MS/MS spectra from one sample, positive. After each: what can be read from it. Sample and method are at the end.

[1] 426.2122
• 83.0504,"6"
• 90.9358,"6"
• 97.0284,"12" C5H5O2+
• 113.0104,"8"
• 137.0597,"10" C8H9O2+
• 167.0704,"100" C9H11O3+
• 241.1407,"10"
• 291.9798,"9"
• 345.1335,"12" C19H21O6+ (loss of C2H11NO2)
What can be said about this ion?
The ion is C21H32NO8+. RT 130 s.

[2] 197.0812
• 73.0286,"29" C3H5O2+
• 95.0491,"9" C6H7O+
• 99.0440,"5" C5H7O2+ (loss of C5H6O2)
• 125.0599,"32" C7H9O2+ (loss of C3H4O2)
• 151.0390,"100" C8H7O3+ (loss of C2H6O)
• 152.0424,"9"
• 163.0753,"6"
• 179.0704,"34" C10H11O3+ (loss of H2O)
• 181.0860,"11"
• 197.0812,"12" C10H13O4+ (precursor)
What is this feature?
The ion is C10H13O4+. Likely class: Organooxygen compounds. RT 131 s.

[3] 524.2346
• 97.0284,"7" C5H5O2+
• 115.0391,"7" C5H7O3+
• 153.0546,"13" C8H9O3+
• 167.0699,"7" C9H11O3+
• 185.0811,"100" C9H13O4+
• 186.0844,"8"
• 195.1020,"27" C11H15O3+
• 209.0809,"18" C11H13O4+
• 227.0911,"17" C11H15O5+
• 281.1020,"10" C14H17O6+
What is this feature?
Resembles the [M+NH4]+ spectrum of Kelampayoside A (COc1cc(OC2OC(COC3OCC(O)(CO)C3O)C(O)C(O)C2O)cc(OC)c1OC, m/z 496.2025); the precursor differs by +C2H4. Likely C22H34O13, observed as [M+NH4]+. The scaffold is a hypothesis. RT 131 s.

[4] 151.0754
• 79.0544,"8" C6H7+ (loss of C3H4O2)
• 95.0491,"44" C6H7O+ (loss of C3H4O)
• 95.0855,"15" C7H11+ (loss of C2O2)
• 100.0244,"21"
• 105.0033,"8"
• 105.0700,"15" C8H9+ (loss of CH2O2)
• 123.0806,"100" C8H11O+ (loss of CO)
• 124.0839,"8"
• 128.0195,"40"
• 151.0754,"13" C9H11O2+ (precursor)
Annotation?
The ion is C9H11O2+. RT 132 s.

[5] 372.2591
• 74.0967,"18"
• 87.0441,"8" C4H7O2+
• 89.0597,"100" C4H9O2+
• 91.8876,"8"
• 91.8901,"8"
• 133.0862,"83" C6H13O3+
• 177.1124,"25" C8H17O4+
• 282.1011,"6"
• 327.2015,"52" C14H31O8+ (loss of C2H7N)
• 328.2042,"8"
Annotation?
Likely formula C16H34O8 ([M+NH4]+, ion C16H38NO8+). Likely class: Organooxygen compounds. RT 133 s.
Chance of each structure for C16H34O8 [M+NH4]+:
CCOCCOCCOCCOCCOCCOCCOCCO, p=0.20
other, p=0.80

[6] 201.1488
• 71.0494,"51" C4H7O+
• 73.0650,"49" C4H9O+
• 81.0699,"32" C6H9+
• 93.0699,"46" C7H9+
• 95.0855,"64" C7H11+
• 97.0648,"100" C6H9O+
• 99.0441,"47" C5H7O2+
• 99.0804,"67" C6H11O+
• 131.9745,"31"
• 183.1382,"51" C11H19O2+ (loss of H2O)
Identity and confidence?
The ion is C11H21O3+. RT 134 s.

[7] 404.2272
• 85.0285,"57" C4H5O2+
• 87.0441,"59" C4H7O2+
• 89.0596,"10" C4H9O2+
• 109.1013,"8" C8H13+
• 123.1170,"100" C9H15+
• 124.1204,"9"
• 147.1169,"11" C11H15+
• 189.1277,"15" C13H17O+
• 207.1382,"48" C13H19O2+
• 225.1484,"9" C13H21O3+
What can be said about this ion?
Likely formula C19H30O8 ([M+NH4]+, ion C19H34NO8+). Likely class: Prenol lipids. RT 135 s.
Chance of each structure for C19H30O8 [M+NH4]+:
CC(=O)C=C(O)C1=C(C)CC(OC2OC(CO)C(O)C(O)C2O)CC1(C)C, p=0.23
CC(=O)C=CC12OC1(C)CC(OC1OC(CO)C(O)C(O)C1O)CC2(C)C, p=0.08
Sonchuionoside C, CC(=O)C=CC1=C(C)C(O)C(OC2OC(CO)C(O)C(O)C2O)CC1(C)C, p=0.06
Citroside A, CC(=O)C=C=C1C(C)(C)CC(O)CC1(C)OC1OC(CO)C(O)C(O)C1O, p=0.04
other, p=0.59

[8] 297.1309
• 87.0442,"22" C4H7O2+
• 99.0441,"9" C5H7O2+
• 109.0649,"7" C7H9O+
• 123.0806,"9" C8H11O+
• 155.0316,"11" C5H8NaO4+
• 165.0890,"9" C8H14NaO2+
• 261.1335,"7" C12H21O6+ (loss of CHNa)
• 279.1199,"7" C13H20NaO5+ (loss of H2O)
• 281.1360,"9"
• 297.1307,"100" C13H22NaO6+ (precursor)
Identity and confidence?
The ion is C13H22NaO6+. This ion alone may not settle the call. RT 137 s.

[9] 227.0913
• 73.0287,"44" C3H5O2+
• 95.0491,"20" C6H7O+
• 99.0440,"23" C5H7O2+
• 123.0441,"13" C7H7O2+
• 140.0471,"51" C7H8O3+•
• 155.0703,"100" C8H11O3+ (loss of C3H4O2)
• 181.0497,"99" C9H9O4+ (loss of C2H6O)
• 182.0531,"10"
• 209.0810,"27" C11H13O4+ (loss of H2O)
• 227.0913,"22" C11H15O5+ (precursor)
Which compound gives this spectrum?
Likely formula C11H14O5 ([M+H]+, ion C11H15O5+). Likely class: Organooxygen compounds. RT 138 s.
Chance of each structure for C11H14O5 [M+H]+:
COc1cc(C(=O)CCO)cc(OC)c1O, p=0.44
COc1cc(C(=O)CCO)cc(CO)c1O, p=0.03
other, p=0.53

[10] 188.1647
• 86.0601,"60" C4H8NO+
• 87.0441,"61" C4H7O2+
• 93.0698,"13" C7H9+ (loss of C3H13NO2)
• 102.1278,"23" C6H16N+ (loss of C4H6O2)
• 107.0855,"19" C8H11+ (loss of C2H11NO2)
• 111.0805,"9" C7H11O+ (loss of C3H11NO)
• 125.0962,"17" C8H13O+ (loss of C2H9NO)
• 135.0806,"17"
• 153.0911,"36"
• 188.1647,"100" C10H22NO2+ (precursor)
Which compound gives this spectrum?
Likely formula C10H21NO2 ([M+H]+, ion C10H22NO2+). RT 139 s.

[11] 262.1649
• 81.0700,"52" C6H9+
• 101.0597,"28" C5H9O2+
• 163.1117,"26" C11H15O+ (loss of CH9NO4)
• 167.1066,"61" C10H15O2+ (loss of C2H9NO3)
• 179.1068,"33" C11H15O2+ (loss of CH9NO3)
• 191.1069,"34" C12H15O2+ (loss of H9NO3)
• 197.1177,"42" C11H17O3+ (loss of CH7NO2)
• 209.1174,"100" C12H17O3+ (loss of 2 H2O + NH3)
• 227.1276,"63" C12H19O4+ (loss of H2O + NH3)
• 245.1383,"100" C12H21O5+ (loss of NH3)
Identity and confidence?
Likely formula C12H20O5 ([M+NH4]+, ion C12H24NO5+). RT 139 s.

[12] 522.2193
• 85.0285,"60" C4H5O2+
• 97.0284,"17" C5H5O2+
• 99.0441,"12" C5H7O2+
• 103.0390,"65" C4H7O3+
• 127.0392,"100" C6H7O3+
• 145.0497,"45" C6H9O4+
• 163.0602,"26" C6H11O5+
• 181.0860,"38" C10H13O3+
• 199.0966,"23" C10H15O4+
• 289.1068,"13"
What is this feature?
Likely formula C22H32O13 ([M+NH4]+, ion C22H36NO13+). RT 139 s.

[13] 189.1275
• 86.0601,"20"
• 119.0857,"23" C9H11+ (loss of C4H6O)
• 127.1120,"20"
• 145.1013,"26" C11H13+ (loss of C2H4O)
• 147.1170,"42" C11H15+ (loss of C2H2O)
• 153.0911,"27"
• 155.1067,"23"
• 156.0935,"22" C12H12+•
• 171.1169,"41" C13H15+ (loss of H2O)
• 189.1276,"100" C13H17O+ (precursor)
Which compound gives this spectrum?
The ion is C13H17O+. RT 140 s.

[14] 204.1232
• 79.0544,"9" C6H7+
• 81.0700,"21" C6H9+
• 95.0855,"21" C7H11+
• 105.0699,"8" C8H9+ (loss of CH9NO4)
• 123.0806,"100" C8H11O+ (loss of CH7NO3)
• 124.0840,"8"
• 141.0912,"38" C8H13O2+ (loss of CH5NO2)
• 151.0754,"33" C9H11O2+ (loss of 2 H2O + NH3)
• 169.0859,"35" C9H13O3+ (loss of H2O + NH3)
• 187.0967,"68" C9H15O4+ (loss of NH3)
What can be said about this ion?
Likely formula C9H14O4 ([M+NH4]+, ion C9H18NO4+). RT 141 s.

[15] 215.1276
• 81.0700,"64" C6H9+
• 95.0855,"53" C7H11+
• 111.0807,"41" C7H11O+
• 127.1120,"71" C8H15O+ (loss of C3H4O3)
• 133.1015,"45" C10H13+ (loss of CH6O4)
• 151.1119,"55" C10H15O+ (loss of CH2O2 + H2O)
• 155.1068,"77" C9H15O2+ (loss of C2H4O2)
• 179.1068,"73" C11H15O2+ (loss of 2 H2O)
• 181.0860,"100" C10H13O3+ (loss of CH6O)
• 197.1178,"62" C11H17O3+ (loss of H2O)
What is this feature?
The ion is C11H19O4+. RT 143 s.

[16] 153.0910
• 93.0699,"57" C7H9+ (loss of C2H4O2)
• 95.0491,"100" C6H7O+ (loss of C3H6O)
• 107.0856,"41" C8H11+ (loss of CH2O2)
• 111.0442,"53" C6H7O2+ (loss of C3H6)
• 111.0805,"41" C7H11O+ (loss of C2H2O)
• 113.9638,"62"
• 125.0599,"28" C7H9O2+ (loss of C2H4)
• 125.0962,"29" C8H13O+ (loss of CO)
• 130.0171,"30"
• 153.0911,"34" C9H13O2+ (precursor)
Annotation?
The ion is C9H13O2+. RT 143 s.

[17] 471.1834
• 95.0103,"8" C3H4NaO2+
• 113.0209,"8" C3H6NaO3+
• 185.0423,"10" C6H10NaO5+
• 219.0625,"7" C10H12NaO4+
• 234.0861,"55" C11H15NaO4+•
• 235.0892,"8"
• 259.0789,"12" C9H16NaO7+
• 277.1044,"5" C13H18NaO5+
• 441.1737,"6" C19H30NaO10+ (loss of CH2O)
• 471.1834,"100" C20H32NaO11+ (precursor)
What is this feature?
Likely formula C20H32O11 ([M+Na]+, ion C20H32NaO11+). Likely class: Benzene and substituted derivatives. RT 143 s.
Chance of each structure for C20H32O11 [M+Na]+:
COc1cc(CCCO)cc(OC)c1OC(CO)COC1OC(CO)C(O)C(O)C1O (in silico), p=0.19
COc1cc(OC(CO)COC2OC(CO)C(O)C(O)C2O)c(OC)cc1CCCO, p=0.13
other, p=0.68

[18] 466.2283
• 107.0492,"12" C7H7O+
• 135.0806,"11" C9H11O+
• 163.0752,"44" C10H11O2+
• 167.0703,"73" C9H11O3+
• 168.0733,"7"
• 195.1019,"43" C11H15O3+
• 211.0965,"11" C11H15O4+
• 213.1122,"100" C11H17O4+
• 214.1156,"13"
• 287.1486,"40" C14H23O6+
What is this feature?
Likely formula C20H32O11 ([M+NH4]+, ion C20H36NO11+). RT 143 s.
Chance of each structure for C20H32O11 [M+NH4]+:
COc1cc(CCCO)cc(OC)c1OC(CO)COC1OC(CO)C(O)C(O)C1O (in silico), p=0.14
COc1cc(OC(CO)COC2OC(CO)C(O)C(O)C2O)c(OC)cc1CCCO, p=0.06
other, p=0.80

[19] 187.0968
• 79.0544,"16" C6H7+
• 81.0700,"29" C6H9+
• 95.0855,"43" C7H11+ (loss of C2H4O4)
• 105.0700,"13" C8H9+ (loss of CH6O4)
• 123.0806,"100" C8H11O+ (loss of CH2O2 + H2O)
• 124.0840,"9"
• 141.0912,"18" C8H13O2+ (loss of CH2O2)
• 151.0754,"20" C9H11O2+ (loss of 2 H2O)
• 169.0859,"8" C9H13O3+ (loss of H2O)
• 187.0967,"7" C9H15O4+ (precursor)
Which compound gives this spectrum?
The ion is C9H15O4+. RT 144 s.

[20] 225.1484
• 99.0441,"71" C5H7O2+
• 107.0856,"41" C8H11+
• 119.0857,"49" C9H11+
• 121.1013,"70" C9H13+
• 123.0806,"100" C8H11O+
• 149.0962,"82" C10H13O+ (loss of C3H8O2)
• 155.0703,"56" C8H11O3+ (loss of C5H10)
• 161.1324,"46" C12H17+ (loss of CH2O2 + H2O)
• 181.0496,"55"
• 207.1381,"65" C13H19O2+ (loss of H2O)
Which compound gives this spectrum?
The ion is C13H21O3+. RT 144 s.

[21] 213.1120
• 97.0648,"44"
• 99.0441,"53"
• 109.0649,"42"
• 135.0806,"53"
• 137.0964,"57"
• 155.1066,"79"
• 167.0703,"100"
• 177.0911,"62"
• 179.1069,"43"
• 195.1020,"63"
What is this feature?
Unassigned. RT 145 s.

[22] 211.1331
• 83.0856,"39" C6H11+
• 93.0699,"27" C7H9+
• 95.0492,"34" C6H7O+
• 99.0441,"95" C5H7O2+
• 107.0856,"35" C8H11+
• 109.0650,"50" C7H9O+
• 133.1014,"38" C10H13+ (loss of C2H6O3)
• 135.0807,"46" C9H11O+ (loss of C3H8O2)
• 153.0911,"100" C9H13O2+ (loss of C3H6O)
• 193.1227,"32" C12H17O2+ (loss of H2O)
Best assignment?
The ion is C12H19O3+. RT 147 s.

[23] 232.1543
• 95.0855,"44" C7H11+
• 99.0441,"100" C5H7O2+
• 107.0858,"21" C8H11+
• 133.1014,"29" C10H13+ (loss of CH9NO4)
• 137.0965,"29" C9H13O+ (loss of C2H9NO3)
• 139.0756,"20" C8H11O2+ (loss of C3H11NO2)
• 151.1119,"54" C10H15O+ (loss of CH7NO3)
• 179.1069,"99" C11H15O2+ (loss of 2 H2O + NH3)
• 197.1177,"95" C11H17O3+ (loss of H2O + NH3)
• 215.1278,"56" C11H19O4+ (loss of NH3)
What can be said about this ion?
The ion is C11H22NO4+. RT 147 s.

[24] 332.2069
• 74.0967,"100"
• 95.0492,"17" C6H7O+
• 99.0440,"29" C5H7O2+
• 109.0651,"17" C7H9O+
• 149.0598,"62" C9H9O2+
• 153.0911,"16" C9H13O2+
• 233.1173,"15" C14H17O3+ (loss of C2H13NO3)
• 251.1278,"13" C14H19O4+ (loss of C2H11NO2)
• 269.1387,"26" C14H21O5+ (loss of C2H9NO)
• 297.1330,"12"
What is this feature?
The ion is C16H30NO6+. RT 148 s.

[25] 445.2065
• 103.0390,"8"
• 111.0442,"18" C6H7O2+
• 159.1167,"8" C12H15+
• 175.0755,"11" C11H11O2+
• 193.0864,"20" C11H13O3+
• 199.1122,"8" C14H15O+
• 217.1223,"8" C14H17O2+
• 247.1328,"23" C15H19O3+
• 265.1434,"100" C15H21O4+
• 266.1468,"18"
Identity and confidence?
C21H32O10, [M+H]+, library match (level 2). SMILES C1(O)C(OC2CC3(C)COC(C)(C2)C3(O)C=CC(C)=CC(=O)O)OC(CO)C(O)C1O No standard was run, so an isomer is possible. RT 148 s.

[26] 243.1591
• 99.0441,"65" C5H7O2+
• 107.0856,"36" C8H11+
• 109.0649,"44" C7H9O+
• 123.0806,"29" C8H11O+
• 125.0963,"37" C8H13O+
• 139.0757,"29" C8H11O2+
• 143.1068,"28" C8H15O2+
• 149.0962,"100" C10H13O+ (loss of C3H10O3)
• 167.1067,"39" C10H15O2+ (loss of C3H8O2)
• 207.1381,"93" C13H19O2+ (loss of 2 H2O)
Which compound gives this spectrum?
The ion is C13H23O4+. RT 149 s.

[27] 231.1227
• 83.0856,"61" C6H11+
• 95.0855,"33" C7H11+
• 99.0441,"100" C5H7O2+
• 111.0806,"33" C7H11O+
• 151.1118,"27" C10H15O+ (loss of CH4O4)
• 157.0860,"27" C8H13O3+ (loss of C3H6O2)
• 175.0968,"35" C8H15O4+ (loss of C3H4O)
• 179.1068,"57"
• 197.1177,"53"
• 215.1277,"28"
What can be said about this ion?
The ion is C11H19O5+. RT 149 s.

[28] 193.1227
• 87.0441,"100" C4H7O2+
• 93.0699,"35" C7H9+
• 105.0700,"69" C8H9+ (loss of C4H8O2)
• 107.0856,"50" C8H11+ (loss of C4H6O2)
• 119.0857,"43" C9H11+ (loss of C3H6O2)
• 133.1014,"64" C10H13+ (loss of C2H4O2)
• 135.0442,"32" C8H7O2+ (loss of C4H10)
• 135.0807,"69" C9H11O+ (loss of C3H6O)
• 147.1170,"74" C11H15+ (loss of CH2O2)
• 175.1120,"36" C12H15O+ (loss of H2O)
What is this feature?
The ion is C12H17O2+. RT 152 s.

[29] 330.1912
• 74.0967,"89"
• 95.0491,"30" C6H7O+
• 99.0441,"49" C5H7O2+
• 109.0649,"32" C7H9O+
• 141.0915,"34" C8H13O2+
• 149.0599,"100" C9H9O2+
• 169.0860,"43" C9H13O3+
• 187.0968,"58" C9H15O4+
• 251.1281,"33" C14H19O4+ (loss of C2H9NO2)
• 269.1382,"55" C14H21O5+ (loss of C2H7NO)
Annotation?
The ion is C16H28NO6+. RT 152 s.

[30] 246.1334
• 99.0441,"17" C5H7O2+
• 133.1015,"12" C10H13+
• 165.0912,"13" C10H13O2+ (loss of CH7NO3)
• 169.0860,"100" C9H13O3+ (loss of C2H7NO2)
• 183.1019,"54" C10H15O3+ (loss of CH5NO2)
• 189.0913,"24"
• 193.1227,"12"
• 211.0968,"24" C11H15O4+ (loss of H2O + NH3)
• 211.1331,"14"
• 229.1071,"47" C11H17O5+ (loss of NH3)
What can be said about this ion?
Likely formula C11H16O5 ([M+NH4]+, ion C11H20NO5+). RT 153 s.

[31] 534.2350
• 87.0442,"21" C4H7O2+
• 133.0649,"9" C9H9O+
• 137.0600,"100" C8H9O2+
• 138.0636,"8"
• 161.0597,"30" C10H9O2+
• 167.0704,"9" C9H11O3+
• 193.0864,"18" C11H13O3+
• 271.0963,"27" C16H15O4+
• 297.1125,"9" C18H17O4+
• 315.1227,"13" C18H19O5+
What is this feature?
Likely formula C27H32O10 ([M+NH4]+, ion C27H36NO10+). Likely class: Dibenzylbutane lignans. RT 154 s.
Chance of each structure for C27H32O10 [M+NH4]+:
COc1cc(C(O)C(CO)Oc2ccc(C(O)C(CO)c3ccc(O)c(OC)c3)cc2OC)ccc1O, p=0.44
COc1cc(C(O)C(CO)Oc2ccc(C(O)C(CO)Oc3ccccc3OC)cc2OC)ccc1O, p=0.06
other, p=0.50

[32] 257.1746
• 93.0699,"9" C7H9+
• 99.0441,"29" C5H7O2+
• 111.0806,"100" C7H11O+
• 112.0840,"9"
• 121.1013,"9" C9H13+
• 123.0806,"9" C8H11O+
• 141.0912,"9" C8H13O2+
• 163.1117,"13" C11H15O+ (loss of C3H10O3)
• 181.1224,"13" C11H17O2+ (loss of C3H8O2)
• 221.1536,"9" C14H21O2+ (loss of 2 H2O)
What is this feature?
The ion is C14H25O4+. RT 155 s.

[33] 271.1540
• 97.0648,"58" C6H9O+
• 99.0441,"100" C5H7O2+
• 127.0755,"62" C7H11O2+
• 135.0807,"69" C9H11O+
• 159.0805,"39" C11H11O+
• 193.1226,"49" C12H17O2+ (loss of C2H6O3)
• 195.1020,"57" C11H15O3+ (loss of C3H8O2)
• 219.1015,"97" C13H15O3+ (loss of CH8O2)
• 235.1326,"43" C14H19O3+ (loss of 2 H2O)
• 237.1123,"62" C13H17O4+ (loss of CH6O)
What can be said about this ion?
The ion is C14H23O5+. RT 155 s.

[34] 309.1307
• 99.0441,"2" C5H7O2+
• 109.0649,"2" C7H9O+
• 123.0806,"2" C8H11O+
• 137.0964,"2" C9H13O+
• 192.0396,"2"
• 219.0627,"2" C10H12NaO4+ (loss of C4H10O2)
• 234.0862,"34" C11H15NaO4+•
• 235.0890,"4"
• 275.1487,"2"
• 309.1307,"100" C14H22NaO6+ (precursor)
What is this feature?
Likely formula C14H22O6 ([M+Na]+, ion C14H22NaO6+). Likely class: Benzene and substituted derivatives. RT 155 s.
Chance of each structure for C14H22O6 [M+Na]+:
COc1cc(CCCO)cc(OC)c1OC(CO)CO, p=0.52
other, p=0.48

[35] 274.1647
• 95.0492,"35" C6H7O+
• 97.0648,"33" C6H9O+
• 99.0441,"53" C5H7O2+
• 111.0806,"26" C7H11O+
• 153.0909,"23" C9H13O2+
• 211.1329,"25" C12H19O3+ (loss of CH5NO2)
• 215.1278,"100" C11H19O4+ (loss of C2H5NO)
• 221.1172,"33" C13H17O3+ (loss of 2 H2O + NH3)
• 223.1329,"32"
• 239.1276,"49" C13H19O4+ (loss of H2O + NH3)
What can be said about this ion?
The ion is C13H24NO5+. RT 156 s.

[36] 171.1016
• 71.0494,"32" C4H7O+
• 85.0648,"13" C5H9O+ (loss of C4H6O2)
• 97.1012,"17" C7H13+ (loss of C2H2O3)
• 100.1121,"63"
• 107.0856,"44" C8H11+ (loss of CH2O2 + H2O)
• 125.0963,"59" C8H13O+ (loss of CH2O2)
• 142.1467,"27"
• 143.1068,"100" C8H15O2+ (loss of CO)
• 153.0911,"29" C9H13O2+ (loss of H2O)
• 171.1015,"12" C9H15O3+ (precursor)
What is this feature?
Likely formula C9H14O3 ([M+H]+, ion C9H15O3+). RT 156 s.

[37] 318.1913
• 74.0967,"89"
• 95.0491,"74" C6H7O+
• 99.0441,"97" C5H7O2+
• 109.0649,"43" C7H9O+
• 111.0805,"52" C7H11O+
• 153.0911,"47" C9H13O2+
• 237.1484,"95" C14H21O3+ (loss of CH7NO3)
• 255.1589,"67" C14H23O4+ (loss of CH5NO2)
• 265.1432,"100" C15H21O4+ (loss of 2 H2O + NH3)
• 283.1539,"90" C15H23O5+ (loss of H2O + NH3)
Identity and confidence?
The ion is C15H28NO6+. RT 157 s.

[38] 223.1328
• 71.0494,"17" C4H7O+
• 99.0441,"100" C5H7O2+
• 107.0856,"14" C8H11+
• 123.0805,"36" C8H11O+
• 135.0807,"22" C9H11O+ (loss of C4H8O2)
• 149.0962,"20" C10H13O+ (loss of C3H6O2)
• 163.1117,"17" C11H15O+ (loss of C2H4O2)
• 165.0910,"13" C10H13O2+ (loss of C3H6O)
• 205.1225,"17" C13H17O2+ (loss of H2O)
• 207.1381,"28"
Identity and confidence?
The ion is C13H19O3+. This ion alone may not settle the call. Possibly an in-source product of scan 35. RT 157 s.

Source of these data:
Organism or sample type: Homo sapiens
Mass spectrometer: Q Exactive
Preparation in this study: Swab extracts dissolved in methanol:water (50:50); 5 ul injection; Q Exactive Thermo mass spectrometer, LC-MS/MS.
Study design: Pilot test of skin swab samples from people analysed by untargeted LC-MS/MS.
Run details: material: skin swab; extract: methanol:water (50:50); method: Q Exactive, LC-MS/MS
Data set: CMI Loreal pilot swab samples test
